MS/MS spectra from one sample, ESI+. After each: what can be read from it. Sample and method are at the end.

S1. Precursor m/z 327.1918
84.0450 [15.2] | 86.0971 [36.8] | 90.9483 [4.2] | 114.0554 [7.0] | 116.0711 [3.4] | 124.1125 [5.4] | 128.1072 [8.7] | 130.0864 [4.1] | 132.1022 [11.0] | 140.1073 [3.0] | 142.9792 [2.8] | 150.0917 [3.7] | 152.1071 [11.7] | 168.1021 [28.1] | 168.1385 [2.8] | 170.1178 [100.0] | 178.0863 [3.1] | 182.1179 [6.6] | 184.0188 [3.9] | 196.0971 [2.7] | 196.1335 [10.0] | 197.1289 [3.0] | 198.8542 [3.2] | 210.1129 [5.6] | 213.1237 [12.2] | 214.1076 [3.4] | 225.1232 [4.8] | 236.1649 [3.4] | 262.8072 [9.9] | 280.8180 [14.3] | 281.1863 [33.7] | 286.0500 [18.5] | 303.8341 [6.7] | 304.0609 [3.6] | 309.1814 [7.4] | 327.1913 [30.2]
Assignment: C16H27N2O5+; most likely C16H26N2O5 as [M+H]+. No structure assigned. Likely class: Carboxylic acids and derivatives. (p = 0.90). tR 4.6 min.
Assigned peaks: 327.1913 = C16H27N2O5+ (precursor); 309.1814 = C16H25N2O4+ loss of H2O; 281.1863 = C15H25N2O3+ loss of CH2O2; 225.1232 = C11H17N2O3+; 213.1237 = C10H17N2O3+; 210.1129 = C11H16NO3+; 196.1335 = C11H18NO2+; 182.1179 = C10H16NO2+; 170.1178 = C9H16NO2+; 168.1021 = C9H14NO2+; 152.1071 = C9H14NO+; 132.1022 = C6H14NO2+; 130.0864 = C6H12NO2+; 128.1072 = C7H14NO+; 124.1125 = C8H14N+; 114.0554 = C5H8NO2+; 86.0971 = C5H12N+; 84.0450 = C4H6NO+

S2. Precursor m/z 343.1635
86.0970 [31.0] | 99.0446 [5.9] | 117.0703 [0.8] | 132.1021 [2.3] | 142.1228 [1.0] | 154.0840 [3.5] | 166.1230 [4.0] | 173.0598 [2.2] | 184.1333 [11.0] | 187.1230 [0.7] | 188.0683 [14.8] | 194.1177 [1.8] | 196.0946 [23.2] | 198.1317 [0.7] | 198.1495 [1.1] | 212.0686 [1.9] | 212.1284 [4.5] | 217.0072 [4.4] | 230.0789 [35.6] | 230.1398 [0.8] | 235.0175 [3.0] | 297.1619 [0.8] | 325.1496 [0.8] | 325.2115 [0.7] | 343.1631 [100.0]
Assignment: C17H24N2NaO4+; most likely C17H24N2O4 as [M+Na]+. No structure assigned. Likely class: Carboxylic acids and derivatives. (p = 0.96). tR 4.6 min.
Assigned peaks: 343.1631 = C17H24N2NaO4+ (precursor); 230.0789 = C11H13NNaO3+; 212.1284 = C11H18NO3+; 212.0686 = C11H11NNaO2+; 196.0946 = C8H15NNaO3+; 194.1177 = C11H16NO2+; 188.0683 = C9H11NNaO2+; 184.1333 = C10H18NO2+; 173.0598 = C11H9O2+; 166.1230 = C10H16NO+; 154.0840 = C6H13NNaO2+; 132.1021 = C6H14NO2+; 99.0446 = C5H7O2+; 86.0970 = C5H12N+

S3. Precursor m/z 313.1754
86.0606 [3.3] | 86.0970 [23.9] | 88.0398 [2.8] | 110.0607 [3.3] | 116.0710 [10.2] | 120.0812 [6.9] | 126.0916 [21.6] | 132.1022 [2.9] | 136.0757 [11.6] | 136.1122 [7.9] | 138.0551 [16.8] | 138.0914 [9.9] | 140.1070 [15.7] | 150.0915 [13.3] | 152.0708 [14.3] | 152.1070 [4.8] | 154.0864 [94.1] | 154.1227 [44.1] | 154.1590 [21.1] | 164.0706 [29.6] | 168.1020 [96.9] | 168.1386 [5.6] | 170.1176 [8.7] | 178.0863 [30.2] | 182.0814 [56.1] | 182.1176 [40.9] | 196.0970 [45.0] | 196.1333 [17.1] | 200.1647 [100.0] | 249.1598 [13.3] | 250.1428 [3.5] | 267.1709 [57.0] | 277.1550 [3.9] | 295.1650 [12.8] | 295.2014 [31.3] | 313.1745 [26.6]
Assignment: C15H25N2O5+; most likely C15H24N2O5 as [M+H]+. No structure assigned. (p = 0.78). tR 4.6 min.
Assigned peaks: 313.1745 = C15H25N2O5+ (precursor); 295.1650 = C15H23N2O4+ loss of H2O; 267.1709 = C14H23N2O3+ loss of CH2O2; 249.1598 = C14H21N2O2+ loss of CH2O2 + H2O; 200.1647 = C11H22NO2+; 196.1333 = C11H18NO2+; 196.0970 = C10H14NO3+; 182.1176 = C10H16NO2+; 182.0814 = C9H12NO3+; 178.0863 = C10H12NO2+; 170.1176 = C9H16NO2+; 168.1386 = C10H18NO+; 168.1020 = C9H14NO2+; 164.0706 = C9H10NO2+; 154.1590 = C10H20N+; 154.1227 = C9H16NO+; 154.0864 = C8H12NO2+; 152.1070 = C9H14NO+; 152.0708 = C8H10NO2+; 150.0915 = C9H12NO+; 140.1070 = C8H14NO+; 138.0914 = C8H12NO+; 138.0551 = C7H8NO2+; 136.1122 = C9H14N+; 136.0757 = C8H10NO+; 126.0916 = C7H12NO+; 120.0812 = C8H10N+; 116.0710 = C5H10NO2+; 86.0970 = C5H12N+

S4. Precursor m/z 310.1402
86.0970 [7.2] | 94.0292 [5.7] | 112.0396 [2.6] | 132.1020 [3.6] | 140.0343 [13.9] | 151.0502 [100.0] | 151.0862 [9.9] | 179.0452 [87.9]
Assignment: C14H20N3O5+; most likely C14H19N3O5 as [M+H]+. No structure assigned. (p = 0.99). tR 4.6 min.
Structure candidates for C14H19N3O5 [M+H]+, most likely first: CC(C)CC(NC(=O)CNC(=O)c1ncccc1O)C(=O)O (in silico): 0.17; CC(C)CC(NC(=O)CNC(=O)c1cccc(=O)[nH]1)C(=O)O (in silico): 0.03; not listed: 0.80
Assigned peaks: 179.0452 = C8H7N2O3+; 151.0862 = C8H11N2O+; 151.0502 = C7H7N2O2+; 140.0343 = C6H6NO3+; 94.0292 = C5H4NO+; 86.0970 = C5H12N+

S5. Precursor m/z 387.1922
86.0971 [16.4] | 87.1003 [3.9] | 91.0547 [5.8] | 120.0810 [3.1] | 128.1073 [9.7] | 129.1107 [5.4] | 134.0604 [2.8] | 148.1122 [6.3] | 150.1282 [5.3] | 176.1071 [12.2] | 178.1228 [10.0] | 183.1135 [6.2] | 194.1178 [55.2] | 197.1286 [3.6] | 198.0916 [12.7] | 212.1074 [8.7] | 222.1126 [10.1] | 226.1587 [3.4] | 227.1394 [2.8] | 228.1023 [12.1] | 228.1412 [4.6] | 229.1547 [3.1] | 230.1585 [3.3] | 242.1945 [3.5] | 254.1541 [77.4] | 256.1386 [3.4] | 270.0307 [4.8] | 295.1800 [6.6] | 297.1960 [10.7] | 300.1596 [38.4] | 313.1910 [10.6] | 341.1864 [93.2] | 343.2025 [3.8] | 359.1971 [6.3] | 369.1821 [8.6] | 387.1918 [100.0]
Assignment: C21H27N2O5+; most likely C21H26N2O5 as [M+H]+. No structure assigned. Likely class: Carboxylic acids and derivatives. (p = 0.88). tR 4.6 min.
Assigned peaks: 387.1918 = C21H27N2O5+ (precursor); 369.1821 = C21H25N2O4+ loss of H2O; 359.1971 = C20H27N2O4+ loss of CO; 343.2025 = C20H27N2O3+ loss of CO2; 341.1864 = C20H25N2O3+ loss of CH2O2; 313.1910 = C19H25N2O2+ loss of C2H2O3; 300.1596 = C18H22NO3+ loss of C3H5NO2; 297.1960 = C19H25N2O+ loss of C2H2O4; 295.1800 = C19H23N2O+ loss of C2H4O4; 254.1541 = C17H20NO+; 228.1023 = C14H14NO2+; 222.1126 = C12H16NO3+; 212.1074 = C14H14NO+; 198.0916 = C13H12NO+; 194.1178 = C11H16NO2+; 183.1135 = C9H15N2O2+; 178.1228 = C11H16NO+; 176.1071 = C11H14NO+; 150.1282 = C10H16N+; 148.1122 = C10H14N+; 128.1073 = C7H14NO+; 91.0547 = C7H7+; 86.0971 = C5H12N+

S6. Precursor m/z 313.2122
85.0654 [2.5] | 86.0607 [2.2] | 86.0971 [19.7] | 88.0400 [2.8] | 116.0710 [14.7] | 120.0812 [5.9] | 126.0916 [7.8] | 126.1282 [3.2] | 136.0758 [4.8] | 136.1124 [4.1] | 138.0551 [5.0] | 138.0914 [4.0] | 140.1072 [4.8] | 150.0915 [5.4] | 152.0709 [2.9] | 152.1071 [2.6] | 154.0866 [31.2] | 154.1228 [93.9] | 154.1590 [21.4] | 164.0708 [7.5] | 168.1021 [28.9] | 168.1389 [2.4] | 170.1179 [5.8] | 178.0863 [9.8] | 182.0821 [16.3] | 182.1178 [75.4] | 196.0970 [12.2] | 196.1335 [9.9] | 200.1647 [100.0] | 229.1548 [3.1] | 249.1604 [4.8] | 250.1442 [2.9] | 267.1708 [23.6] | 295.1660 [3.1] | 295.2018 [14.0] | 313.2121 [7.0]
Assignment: C16H29N2O4+; most likely C16H28N2O4 as [M+H]+. No structure assigned. (p = 0.99). tR 4.6 min.
Assigned peaks: 313.2121 = C16H29N2O4+ (precursor); 295.2018 = C16H27N2O3+ loss of H2O; 267.1708 = C14H23N2O3+ loss of C2H6O; 249.1604 = C14H21N2O2+ loss of C2H8O2; 200.1647 = C11H22NO2+; 196.1335 = C11H18NO2+; 196.0970 = C10H14NO3+; 182.1178 = C10H16NO2+; 182.0821 = C9H12NO3+; 170.1179 = C9H16NO2+; 168.1021 = C9H14NO2+; 164.0708 = C9H10NO2+; 154.1590 = C10H20N+; 154.1228 = C9H16NO+; 154.0866 = C8H12NO2+; 150.0915 = C9H12NO+; 140.1072 = C8H14NO+; 138.0551 = C7H8NO2+; 136.1124 = C9H14N+; 136.0758 = C8H10NO+; 126.0916 = C7H12NO+; 120.0812 = C8H10N+; 116.0710 = C5H10NO2+; 86.0971 = C5H12N+

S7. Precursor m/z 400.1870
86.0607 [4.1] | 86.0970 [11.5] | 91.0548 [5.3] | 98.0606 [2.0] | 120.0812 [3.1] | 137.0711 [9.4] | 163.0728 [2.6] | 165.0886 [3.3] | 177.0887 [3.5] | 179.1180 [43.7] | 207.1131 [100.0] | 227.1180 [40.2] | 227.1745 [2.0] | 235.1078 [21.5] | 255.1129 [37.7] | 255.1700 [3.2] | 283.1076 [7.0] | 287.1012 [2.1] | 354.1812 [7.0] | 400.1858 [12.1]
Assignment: Best ion formula, uncertain: C21H26N3O5+. (p = 0.83). tR 4.7 min.
Assigned peaks: 400.1858 = C21H26N3O5+ (precursor); 354.1812 = C20H24N3O3+ loss of CH2O2; 283.1076 = C16H15N2O3+; 255.1129 = C15H15N2O2+; 235.1078 = C12H15N2O3+; 227.1180 = C14H15N2O+; 207.1131 = C11H15N2O2+; 179.1180 = C10H15N2O+; 137.0711 = C7H9N2O+; 91.0548 = C7H7+; 86.0970 = C5H12N+; 86.0607 = C4H8NO+

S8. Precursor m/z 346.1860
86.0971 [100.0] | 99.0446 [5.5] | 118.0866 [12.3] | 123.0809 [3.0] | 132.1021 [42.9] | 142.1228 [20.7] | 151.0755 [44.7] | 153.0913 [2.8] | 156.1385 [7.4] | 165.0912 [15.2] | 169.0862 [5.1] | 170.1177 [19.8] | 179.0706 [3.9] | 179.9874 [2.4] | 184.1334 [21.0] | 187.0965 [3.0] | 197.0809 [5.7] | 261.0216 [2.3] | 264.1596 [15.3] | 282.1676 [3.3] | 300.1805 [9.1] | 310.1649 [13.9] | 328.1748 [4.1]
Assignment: C16H28NO7+; most likely C16H27NO7 as [M+H]+. No structure assigned. Likely class: Carboxylic acids and derivatives. (p = 0.86). tR 4.7 min.
Assigned peaks: 328.1748 = C16H26NO6+ loss of H2O; 310.1649 = C16H24NO5+ loss of 2 H2O; 300.1805 = C15H26NO5+ loss of CH2O2; 264.1596 = C15H22NO3+ loss of CH6O4; 197.0809 = C10H13O4+; 184.1334 = C10H18NO2+; 170.1177 = C9H16NO2+; 169.0862 = C9H13O3+; 165.0912 = C10H13O2+; 156.1385 = C9H18NO+; 151.0755 = C9H11O2+; 142.1228 = C8H16NO+; 132.1021 = C6H14NO2+; 118.0866 = C5H12NO2+; 99.0446 = C5H7O2+; 86.0971 = C5H12N+

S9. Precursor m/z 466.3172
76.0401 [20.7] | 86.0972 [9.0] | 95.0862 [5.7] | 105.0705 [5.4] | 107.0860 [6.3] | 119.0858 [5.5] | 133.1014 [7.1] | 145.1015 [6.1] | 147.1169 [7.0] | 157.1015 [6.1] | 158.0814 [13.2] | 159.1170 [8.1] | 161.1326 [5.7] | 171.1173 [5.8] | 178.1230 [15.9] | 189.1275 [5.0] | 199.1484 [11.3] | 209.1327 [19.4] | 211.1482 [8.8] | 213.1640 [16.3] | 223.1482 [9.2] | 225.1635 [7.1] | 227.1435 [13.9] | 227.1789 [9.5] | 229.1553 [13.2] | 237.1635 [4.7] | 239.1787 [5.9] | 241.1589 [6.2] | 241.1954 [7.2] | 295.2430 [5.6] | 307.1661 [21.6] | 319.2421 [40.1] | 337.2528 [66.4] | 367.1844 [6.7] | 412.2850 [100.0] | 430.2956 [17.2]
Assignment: [M+H]+ of glycocholic acid (C26H43NO6); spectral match. CC(CCC(=O)NCC(=O)O)C1CCC2C3C(O)CC4CC(O)CCC4(C)C3CC(O)C12C. tR 4.7 min.
Assigned peaks: 430.2956 = C26H40NO4+ loss of 2 H2O; 412.2850 = C26H38NO3+ loss of 3 H2O; 337.2528 = C24H33O+; 319.2421 = C24H31+; 241.1954 = C18H25+; 239.1787 = C18H23+; 237.1635 = C18H21+; 227.1789 = C17H23+; 227.1435 = C16H19O+; 225.1635 = C17H21+; 223.1482 = C17H19+; 213.1640 = C16H21+; 211.1482 = C16H19+; 209.1327 = C16H17+; 199.1484 = C15H19+; 171.1173 = C13H15+; 161.1326 = C12H17+; 159.1170 = C12H15+; 158.0814 = C7H12NO3+ from *C(C)CCC(=O)NCC(=O)O; 157.1015 = C12H13+; 147.1169 = C11H15+; 145.1015 = C11H13+; 133.1014 = C10H13+; 119.0858 = C9H11+; 107.0860 = C8H11+; 105.0705 = C8H9+; 95.0862 = C7H11+; 76.0401 = C2H6NO2+

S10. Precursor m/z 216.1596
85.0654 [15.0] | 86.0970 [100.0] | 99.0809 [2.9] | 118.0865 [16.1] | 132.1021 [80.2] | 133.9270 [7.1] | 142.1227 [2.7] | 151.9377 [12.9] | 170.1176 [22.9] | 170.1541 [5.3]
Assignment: C11H22NO3+; most likely C11H21NO3 as [M+H]+. No structure assigned. (p = 0.97). tR 4.7 min.
Structure candidates for C11H21NO3 [M+H]+, most likely first: 4-methyl-2-(3-methylbutanoylamino)pentanoic acid, CC(C)CC(=O)NC(CC(C)C)C(=O)O (in silico): 0.05; 4-methyl-2-(2-methylbutanoylamino)pentanoic acid, CCC(C)C(=O)NC(CC(C)C)C(=O)O: 0.05; not listed: 0.90
Assigned peaks: 170.1541 = C10H20NO+ loss of CH2O2; 170.1176 = C9H16NO2+ loss of C2H6O; 132.1021 = C6H14NO2+ loss of C5H8O; 118.0865 = C5H12NO2+ loss of C6H10O; 86.0970 = C5H12N+; 85.0654 = C5H9O+

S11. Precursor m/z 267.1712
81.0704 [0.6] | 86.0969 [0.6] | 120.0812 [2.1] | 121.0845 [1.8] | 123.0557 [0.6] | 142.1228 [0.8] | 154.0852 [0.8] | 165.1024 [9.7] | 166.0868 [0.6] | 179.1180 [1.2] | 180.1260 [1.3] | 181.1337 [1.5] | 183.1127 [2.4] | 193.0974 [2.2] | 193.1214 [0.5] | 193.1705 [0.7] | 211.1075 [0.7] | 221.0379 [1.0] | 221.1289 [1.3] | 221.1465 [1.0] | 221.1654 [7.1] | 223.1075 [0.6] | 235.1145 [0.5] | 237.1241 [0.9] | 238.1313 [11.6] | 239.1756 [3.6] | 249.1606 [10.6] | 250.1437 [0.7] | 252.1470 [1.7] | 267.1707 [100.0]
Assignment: Best ion formula, uncertain: C14H23N2O3+. (p = 0.79). tR 4.7 min.
Assigned peaks: 267.1707 = C14H23N2O3+ (precursor); 252.1470 = C13H20N2O3+•; 250.1437 = C14H20NO3+ loss of NH3; 249.1606 = C14H21N2O2+ loss of H2O; 239.1756 = C13H23N2O2+ loss of CO; 238.1313 = C12H18N2O3+•; 237.1241 = C12H17N2O3+ loss of C2H6; 223.1075 = C11H15N2O3+ loss of C3H8; 221.1654 = C13H21N2O+ loss of CH2O2; 221.1289 = C12H17N2O2+ loss of C2H6O; 211.1075 = C10H15N2O3+ loss of C4H8; 193.1705 = C12H21N2+ loss of C2H2O3; 193.0974 = C10H13N2O2+ loss of C4H10O; 183.1127 = C9H15N2O2+ loss of C5H8O; 181.1337 = C10H17N2O+ loss of C4H6O2; 180.1260 = C10H16N2O+•; 179.1180 = C10H15N2O+ loss of C4H8O2; 166.0868 = C9H12NO2+; 165.1024 = C9H13N2O+; 142.1228 = C8H16NO+; 123.0557 = C6H7N2O+; 120.0812 = C8H10N+; 86.0969 = C5H12N+; 81.0704 = C6H9+

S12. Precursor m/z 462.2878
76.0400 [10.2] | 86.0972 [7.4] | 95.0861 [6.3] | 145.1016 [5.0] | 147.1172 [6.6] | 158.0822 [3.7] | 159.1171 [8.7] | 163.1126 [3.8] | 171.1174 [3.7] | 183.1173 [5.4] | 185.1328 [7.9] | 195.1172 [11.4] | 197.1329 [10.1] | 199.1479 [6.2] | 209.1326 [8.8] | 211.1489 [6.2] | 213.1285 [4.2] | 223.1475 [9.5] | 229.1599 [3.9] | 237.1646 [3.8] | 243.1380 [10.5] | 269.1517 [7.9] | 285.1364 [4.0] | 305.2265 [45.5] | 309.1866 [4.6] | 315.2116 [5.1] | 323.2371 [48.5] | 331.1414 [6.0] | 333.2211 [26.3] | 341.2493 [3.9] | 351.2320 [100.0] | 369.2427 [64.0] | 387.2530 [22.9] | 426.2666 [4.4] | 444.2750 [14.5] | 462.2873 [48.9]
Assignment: C26H40NO6+; most likely C26H39NO6 as [M+H]+. No structure assigned. (p = 0.92). tR 4.7 min.
Structure candidates for C26H39NO6 [M+H]+, most likely first: CC(CCC(=O)NCC(=O)O)C1CCC2C3C(=O)CC4CC(O)CCC4(C)C3CC(=O)C12C (in silico): 0.19; not listed: 0.81
Assigned peaks: 462.2873 = C26H40NO6+ (precursor); 444.2750 = C26H38NO5+ loss of H2O; 387.2530 = C24H35O4+ loss of C2H5NO2; 369.2427 = C24H33O3+ loss of C2H7NO3; 351.2320 = C24H31O2+; 333.2211 = C24H29O+; 323.2371 = C23H31O+; 315.2116 = C24H27+; 305.2265 = C23H29+; 243.1380 = C16H19O2+; 223.1475 = C17H19+; 213.1285 = C15H17O+; 211.1489 = C16H19+; 209.1326 = C16H17+; 199.1479 = C15H19+; 197.1329 = C15H17+; 195.1172 = C15H15+; 185.1328 = C14H17+; 183.1173 = C14H15+; 159.1171 = C12H15+; 147.1172 = C11H15+; 145.1016 = C11H13+; 95.0861 = C7H11+; 86.0972 = C5H12N+; 76.0400 = C2H6NO2+

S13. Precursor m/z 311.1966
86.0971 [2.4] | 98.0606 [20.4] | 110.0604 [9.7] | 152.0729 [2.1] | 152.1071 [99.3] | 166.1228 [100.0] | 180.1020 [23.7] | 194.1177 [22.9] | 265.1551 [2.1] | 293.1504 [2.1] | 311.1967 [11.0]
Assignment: Composition C16H27N2O4+; not identified further. (p = 0.99). tR 4.7 min.
Assigned peaks: 311.1967 = C16H27N2O4+ (precursor); 194.1177 = C11H16NO2+; 180.1020 = C10H14NO2+; 166.1228 = C10H16NO+; 152.1071 = C9H14NO+; 110.0604 = C6H8NO+; 98.0606 = C5H8NO+

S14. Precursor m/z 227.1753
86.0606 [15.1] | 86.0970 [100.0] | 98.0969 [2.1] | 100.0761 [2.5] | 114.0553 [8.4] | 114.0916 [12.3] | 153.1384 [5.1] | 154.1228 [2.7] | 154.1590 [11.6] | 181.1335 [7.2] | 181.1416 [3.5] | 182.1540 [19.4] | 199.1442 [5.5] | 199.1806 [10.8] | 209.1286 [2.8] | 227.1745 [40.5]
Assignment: Composition C12H23N2O2+; not identified further. (p = 1.00). tR 4.7 min.
Assigned peaks: 227.1745 = C12H23N2O2+ (precursor); 199.1806 = C11H23N2O+ loss of CO; 199.1442 = C10H19N2O2+ loss of C2H4; 182.1540 = C11H20NO+ loss of CH3NO; 181.1335 = C10H17N2O+ loss of C2H6O; 154.1590 = C10H20N+ loss of C2H3NO2; 153.1384 = C9H17N2+ loss of C3H6O2; 114.0916 = C6H12NO+; 114.0553 = C5H8NO2+; 86.0970 = C5H12N+; 86.0606 = C4H8NO+

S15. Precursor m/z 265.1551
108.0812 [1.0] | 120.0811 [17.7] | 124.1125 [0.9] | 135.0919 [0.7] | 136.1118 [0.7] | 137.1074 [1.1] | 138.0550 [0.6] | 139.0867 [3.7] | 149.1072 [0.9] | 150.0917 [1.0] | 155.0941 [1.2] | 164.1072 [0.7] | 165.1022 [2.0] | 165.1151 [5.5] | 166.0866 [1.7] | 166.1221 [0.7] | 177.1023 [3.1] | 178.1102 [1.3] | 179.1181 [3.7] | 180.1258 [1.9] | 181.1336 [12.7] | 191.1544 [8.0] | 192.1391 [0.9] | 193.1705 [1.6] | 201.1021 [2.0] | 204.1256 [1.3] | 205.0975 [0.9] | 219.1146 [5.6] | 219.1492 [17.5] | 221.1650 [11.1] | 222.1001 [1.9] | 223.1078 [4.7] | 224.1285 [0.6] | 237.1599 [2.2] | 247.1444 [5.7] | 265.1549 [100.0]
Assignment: Composition C14H21N2O3+; not identified further. (p = 0.99). tR 4.7 min.
Assigned peaks: 265.1549 = C14H21N2O3+ (precursor); 247.1444 = C14H19N2O2+ loss of H2O; 237.1599 = C13H21N2O2+ loss of CO; 223.1078 = C11H15N2O3+ loss of C3H6; 222.1001 = C11H14N2O3+•; 221.1650 = C13H21N2O+ loss of CO2; 219.1492 = C13H19N2O+ loss of CH2O2; 205.0975 = C11H13N2O2+ loss of C3H8O; 201.1021 = C12H13N2O+ loss of C2H8O2; 193.1705 = C12H21N2+ loss of C2O3; 192.1391 = C12H18NO+ loss of C2H3NO2; 191.1544 = C12H19N2+ loss of C2H2O3; 181.1336 = C10H17N2O+ loss of C4H4O2; 180.1258 = C10H16N2O+•; 179.1181 = C10H15N2O+ loss of C4H6O2; 177.1023 = C10H13N2O+ loss of C4H8O2; 166.1221 = C10H16NO+ loss of C4H5NO2; 166.0866 = C9H12NO2+ loss of C5H9NO; 165.1151 = C10H15NO+•; 165.1022 = C9H13N2O+; 150.0917 = C9H12NO+; 149.1072 = C9H13N2+; 139.0867 = C7H11N2O+; 137.1074 = C8H13N2+; 124.1125 = C8H14N+; 120.0811 = C8H10N+; 108.0812 = C7H10N+

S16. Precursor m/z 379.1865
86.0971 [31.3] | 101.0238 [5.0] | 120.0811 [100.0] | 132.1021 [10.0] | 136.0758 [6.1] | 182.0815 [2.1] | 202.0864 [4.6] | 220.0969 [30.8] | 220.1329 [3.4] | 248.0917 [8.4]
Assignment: C19H27N2O6+; most likely C19H26N2O6 as [M+H]+. No structure assigned. (p = 0.93). tR 4.8 min.
Assigned peaks: 248.0917 = C13H14NO4+; 220.0969 = C12H14NO3+; 202.0864 = C12H12NO2+; 136.0758 = C8H10NO+; 132.1021 = C6H14NO2+; 120.0811 = C8H10N+; 101.0238 = C4H5O3+; 86.0971 = C5H12N+

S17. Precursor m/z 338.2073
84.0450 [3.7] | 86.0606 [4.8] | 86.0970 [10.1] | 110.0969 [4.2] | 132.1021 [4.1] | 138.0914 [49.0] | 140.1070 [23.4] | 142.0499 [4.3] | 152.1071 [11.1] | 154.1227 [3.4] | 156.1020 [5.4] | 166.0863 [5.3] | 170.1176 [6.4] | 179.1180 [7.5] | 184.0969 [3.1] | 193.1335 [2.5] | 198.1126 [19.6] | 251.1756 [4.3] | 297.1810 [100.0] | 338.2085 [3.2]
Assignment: Composition C17H28N3O4+; not identified further. Another ion of the same compound would help confirm this. (p = 0.92). tR 4.8 min.
Assigned peaks: 338.2085 = C17H28N3O4+ (precursor); 297.1810 = C15H25N2O4+ loss of C2H3N; 251.1756 = C14H23N2O2+ loss of C3H5NO2; 198.1126 = C10H16NO3+; 179.1180 = C10H15N2O+; 170.1176 = C9H16NO2+; 166.0863 = C9H12NO2+; 156.1020 = C8H14NO2+; 152.1071 = C9H14NO+; 142.0499 = C6H8NO3+; 140.1070 = C8H14NO+; 138.0914 = C8H12NO+; 132.1021 = C6H14NO2+; 110.0969 = C7H12N+; 86.0970 = C5H12N+; 86.0606 = C4H8NO+

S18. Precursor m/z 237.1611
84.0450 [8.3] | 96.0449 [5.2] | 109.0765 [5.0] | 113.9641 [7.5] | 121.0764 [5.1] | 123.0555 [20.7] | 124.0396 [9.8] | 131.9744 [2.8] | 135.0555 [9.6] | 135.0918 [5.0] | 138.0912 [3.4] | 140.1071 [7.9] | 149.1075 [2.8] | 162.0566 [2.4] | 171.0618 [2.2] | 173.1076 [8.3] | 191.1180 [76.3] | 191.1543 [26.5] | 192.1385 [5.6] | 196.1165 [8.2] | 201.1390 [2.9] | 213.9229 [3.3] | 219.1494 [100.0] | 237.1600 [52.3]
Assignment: Composition C13H21N2O2+; not identified further. (p = 0.99). tR 4.8 min.
Assigned peaks: 237.1600 = C13H21N2O2+ (precursor); 219.1494 = C13H19N2O+ loss of H2O; 192.1385 = C12H18NO+ loss of CH3NO; 191.1543 = C12H19N2+ loss of CH2O2; 191.1180 = C11H15N2O+ loss of C2H6O; 173.1076 = C11H13N2+ loss of C2H8O2; 140.1071 = C8H14NO+ loss of C5H7NO; 135.0918 = C8H11N2+; 135.0555 = C7H7N2O+; 124.0396 = C6H6NO2+; 123.0555 = C6H7N2O+; 121.0764 = C7H9N2+; 109.0765 = C6H9N2+; 96.0449 = C5H6NO+; 84.0450 = C4H6NO+

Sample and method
MS platform: Q Exactive
Sample: method: native ESI with post-column iron addition; extract: PPL SPE, acidified to pH 2; run type: medium control; medium: iron-free medium
Data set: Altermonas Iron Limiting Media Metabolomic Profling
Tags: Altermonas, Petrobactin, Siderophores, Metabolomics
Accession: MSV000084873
